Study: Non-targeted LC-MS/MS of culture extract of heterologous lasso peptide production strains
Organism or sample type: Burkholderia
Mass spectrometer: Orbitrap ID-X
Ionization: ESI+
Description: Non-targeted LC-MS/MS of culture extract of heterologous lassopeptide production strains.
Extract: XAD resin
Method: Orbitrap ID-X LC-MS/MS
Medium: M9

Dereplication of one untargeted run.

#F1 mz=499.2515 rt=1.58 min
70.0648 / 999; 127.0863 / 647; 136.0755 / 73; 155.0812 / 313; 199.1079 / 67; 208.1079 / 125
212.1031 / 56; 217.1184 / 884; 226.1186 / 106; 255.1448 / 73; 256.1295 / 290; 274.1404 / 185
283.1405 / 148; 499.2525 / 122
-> Ion C21H35N6O8+, likely [M+H]+ of C21H34N6O8; structure open. Class: Polypeptides.
Possible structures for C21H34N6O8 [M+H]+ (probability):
0.11 CC(NC(=O)C1CCCN1C(=O)CN)C(=O)NCC(=O)N1CCCC1C(=O)NC(C(=O)O)C(C)O (in silico)
0.89 other
Peaks:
m/z 70.0648 C4H8N+
m/z 127.0863 C6H11N2O+
m/z 136.0755 C8H10NO+
m/z 155.0812 C7H11N2O2+
m/z 199.1079 C9H15N2O3+
m/z 208.1079 C10H14N3O2+
m/z 212.1031 C9H14N3O3+
m/z 217.1184 C9H17N2O4+
m/z 226.1186 C10H16N3O3+
m/z 255.1448 C11H19N4O3+
m/z 256.1295 C11H18N3O4+
m/z 274.1404 C11H20N3O5+
m/z 283.1405 C12H19N4O4+
m/z 499.2525 precursor

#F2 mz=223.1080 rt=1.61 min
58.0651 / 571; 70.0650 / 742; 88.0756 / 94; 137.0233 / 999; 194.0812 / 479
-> Ion C11H15N2O3+, likely [M+H]+ of C11H14N2O3; structure open.
Peaks:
m/z 58.0651 C3H8N+
m/z 70.0650 C4H8N+
m/z 88.0756 C4H10NO+
m/z 137.0233 C7H5O3+ (C4H10N2 lost)
m/z 194.0812 C10H12NO3+ (CH3N lost)

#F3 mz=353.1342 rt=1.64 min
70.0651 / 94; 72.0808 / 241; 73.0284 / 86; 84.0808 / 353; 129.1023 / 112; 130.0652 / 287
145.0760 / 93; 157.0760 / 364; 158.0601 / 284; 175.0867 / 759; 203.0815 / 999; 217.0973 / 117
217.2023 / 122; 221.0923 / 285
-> Ion C16H21N2O7+, likely [M+H]+ of C16H20N2O7; structure open.
Peaks:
m/z 70.0651 C4H8N+
m/z 72.0808 C4H10N+
m/z 73.0284 C3H5O2+
m/z 84.0808 C5H10N+
m/z 129.1023 C6H13N2O+
m/z 130.0652 C9H8N+
m/z 145.0760 C9H9N2+
m/z 157.0760 C10H9N2+
m/z 158.0601 C10H8NO+
m/z 175.0867 C10H11N2O+
m/z 203.0815 C11H11N2O2+
m/z 217.0973 C12H13N2O2+
m/z 221.0923 C11H13N2O3+
